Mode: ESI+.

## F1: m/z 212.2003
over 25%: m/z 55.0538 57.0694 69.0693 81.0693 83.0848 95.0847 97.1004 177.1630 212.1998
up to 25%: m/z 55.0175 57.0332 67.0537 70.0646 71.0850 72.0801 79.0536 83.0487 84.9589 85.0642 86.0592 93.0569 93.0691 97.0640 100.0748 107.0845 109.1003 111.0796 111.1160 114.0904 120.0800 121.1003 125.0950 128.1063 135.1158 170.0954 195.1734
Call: Peaks explained: 97.1004 C7H13+, 95.0847 C7H11+, 83.0848 C6H11+, 69.0693 C5H9+, 57.0694 C4H9+, 55.0538 C4H7+. The ion is C13H26NO+. Elutes at 15.0 min.

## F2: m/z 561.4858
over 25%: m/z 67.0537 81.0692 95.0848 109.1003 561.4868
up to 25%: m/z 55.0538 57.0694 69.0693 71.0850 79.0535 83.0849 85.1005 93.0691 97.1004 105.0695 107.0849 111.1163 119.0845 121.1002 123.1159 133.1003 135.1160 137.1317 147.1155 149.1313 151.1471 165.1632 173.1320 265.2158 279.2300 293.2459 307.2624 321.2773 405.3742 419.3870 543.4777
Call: Fragments: 109.1003 C8H13+, 95.0848 C7H11+, 83.0849 C6H11+, 81.0692 C6H9+, 69.0693 C5H9+, 67.0537 C5H7+. The ion is C36H65O4+. Elutes at 15.0 min.

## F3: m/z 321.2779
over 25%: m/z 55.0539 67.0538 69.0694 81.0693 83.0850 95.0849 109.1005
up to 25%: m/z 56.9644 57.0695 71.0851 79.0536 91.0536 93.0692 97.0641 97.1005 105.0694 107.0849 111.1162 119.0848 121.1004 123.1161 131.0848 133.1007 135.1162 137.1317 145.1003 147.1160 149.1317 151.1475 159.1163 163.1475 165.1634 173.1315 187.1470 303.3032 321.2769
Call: Main product ions: 109.1005 C8H13+, 95.0849 C7H11+, 83.0850 C6H11+, 81.0693 C6H9+, 69.0694 C5H9+, 67.0538 C5H7+. The ion is C21H37O2+. Likely class: Fatty Acyls. Elutes at 15.0 min.

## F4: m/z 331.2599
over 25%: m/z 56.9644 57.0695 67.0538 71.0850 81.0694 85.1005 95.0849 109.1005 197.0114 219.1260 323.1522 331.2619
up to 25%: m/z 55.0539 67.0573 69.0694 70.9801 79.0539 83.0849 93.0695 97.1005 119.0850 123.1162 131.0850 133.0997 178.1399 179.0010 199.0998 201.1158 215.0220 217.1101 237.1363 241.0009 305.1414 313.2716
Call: The ion is C20H36NaO2+. Likely class: Fatty Acyls. Another ion of the same compound would help confirm this. Elutes at 15.0 min.

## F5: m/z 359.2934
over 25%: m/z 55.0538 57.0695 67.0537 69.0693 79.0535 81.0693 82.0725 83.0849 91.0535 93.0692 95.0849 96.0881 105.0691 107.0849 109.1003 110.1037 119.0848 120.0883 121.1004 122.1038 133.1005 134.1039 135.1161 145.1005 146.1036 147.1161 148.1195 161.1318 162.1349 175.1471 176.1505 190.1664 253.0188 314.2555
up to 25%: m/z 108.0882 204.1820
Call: Peaks explained: 95.0849 C7H11+, 81.0693 C6H9+. The ion is C24H39O2+. Elutes at 15.1 min.

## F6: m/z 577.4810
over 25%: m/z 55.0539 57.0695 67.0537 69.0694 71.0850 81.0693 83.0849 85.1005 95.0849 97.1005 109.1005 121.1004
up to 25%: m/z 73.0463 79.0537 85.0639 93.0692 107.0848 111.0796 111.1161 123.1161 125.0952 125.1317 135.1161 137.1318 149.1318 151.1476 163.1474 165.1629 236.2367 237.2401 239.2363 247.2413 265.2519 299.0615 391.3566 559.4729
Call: Assigned ions: 95.0849 C7H11+, 81.0693 C6H9+, 57.0695 C4H9+. The ion is C36H65O5+. Likely class: Glycerolipids. Elutes at 15.1 min.

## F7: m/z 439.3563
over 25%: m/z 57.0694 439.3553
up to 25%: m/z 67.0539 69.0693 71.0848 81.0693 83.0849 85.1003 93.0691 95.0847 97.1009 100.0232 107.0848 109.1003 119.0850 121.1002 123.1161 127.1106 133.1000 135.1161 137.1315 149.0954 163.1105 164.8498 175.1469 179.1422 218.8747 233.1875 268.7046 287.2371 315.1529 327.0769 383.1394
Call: Fragments: 135.1161 C10H15+, 95.0847 C7H11+, 81.0693 C6H9+, 71.0848 C5H11+, 69.0693 C5H9+, 57.0694 C4H9+. The ion is C30H47O2+. Elutes at 15.2 min.

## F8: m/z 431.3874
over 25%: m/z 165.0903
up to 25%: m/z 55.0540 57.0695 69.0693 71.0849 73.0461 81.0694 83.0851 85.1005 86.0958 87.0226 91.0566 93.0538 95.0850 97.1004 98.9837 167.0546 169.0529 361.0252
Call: Assigned ions: 165.0903 C10H13O2+, 71.0849 C5H11+, 69.0693 C5H9+, 57.0695 C4H9+. [M+H]+ of C29H50O2: alpha-Tocopherol, Cc1c(C)c2c(c(C)c1O)CCC(C)(CCCC(C)CCCC(C)CCCC(C)C)O2, or an isomer much like it. Elutes at 15.2 min.
Possible structures for C29H50O2 [M+H]+ (probability): alpha-Tocopherol, Cc1c(C)c2c(c(C)c1O)CCC(C)(CCCC(C)CCCC(C)CCCC(C)C)O2 0.30 | COc1cc2c(c(C)c1C)OC(C)(CCCC(C)CCCC(C)CCCC(C)C)CC2 0.03 | none of these 0.67

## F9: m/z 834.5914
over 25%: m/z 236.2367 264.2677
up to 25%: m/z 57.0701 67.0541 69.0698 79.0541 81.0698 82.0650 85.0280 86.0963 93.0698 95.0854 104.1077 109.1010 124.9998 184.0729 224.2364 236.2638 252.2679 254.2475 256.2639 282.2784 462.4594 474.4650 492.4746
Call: Peaks explained: 492.4746 C32H62NO2+, 264.2677 C18H34N+, 236.2367 C16H30N+. Ion C44H84NO13+, likely [M+H]+ of C44H83NO13; structure open. Likely class: Sphingolipids. Elutes at 15.3 min.

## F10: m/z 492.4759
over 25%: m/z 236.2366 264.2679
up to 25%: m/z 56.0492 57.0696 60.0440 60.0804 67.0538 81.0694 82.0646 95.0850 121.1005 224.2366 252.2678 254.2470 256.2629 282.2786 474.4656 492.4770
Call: Peaks explained: 264.2679 C18H34N+, 254.2470 C16H32NO+, 236.2366 C16H30N+. The ion is C32H62NO2+. Likely class: Sphingolipids. Co-elutes with F9, which gives this ion as a fragment: possibly formed in the source. Elutes at 15.3 min.

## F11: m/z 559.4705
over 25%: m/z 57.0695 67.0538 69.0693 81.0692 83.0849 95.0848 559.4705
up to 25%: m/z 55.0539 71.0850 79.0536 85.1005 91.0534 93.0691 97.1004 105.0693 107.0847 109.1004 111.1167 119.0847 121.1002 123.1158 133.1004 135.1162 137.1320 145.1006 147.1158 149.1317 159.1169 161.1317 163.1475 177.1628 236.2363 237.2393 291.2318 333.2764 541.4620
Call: Ion formula probably C36H63O4+. Another ion of the same compound would help confirm this. Elutes at 15.3 min.

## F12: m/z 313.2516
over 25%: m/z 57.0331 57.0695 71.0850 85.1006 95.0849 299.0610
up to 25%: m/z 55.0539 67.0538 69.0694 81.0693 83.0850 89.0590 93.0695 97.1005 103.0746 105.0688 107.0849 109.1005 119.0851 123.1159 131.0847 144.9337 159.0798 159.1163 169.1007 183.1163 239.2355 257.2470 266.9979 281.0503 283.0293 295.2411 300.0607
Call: Assigned ions: 95.0849 C7H11+, 85.1006 C6H13+, 81.0693 C6H9+, 71.0850 C5H11+, 57.0695 C4H9+, 57.0331 C3H5O+. The ion is C22H33O+. Elutes at 15.3 min.

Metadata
Organism or sample type: Homo sapiens
Acquired on: Orbitrap Fusion Lumos
Sample: method: C18 HSS T3, positive mode; material: plasma (NIST SRM 1950); extract: cold ethanol protein precipitation
Data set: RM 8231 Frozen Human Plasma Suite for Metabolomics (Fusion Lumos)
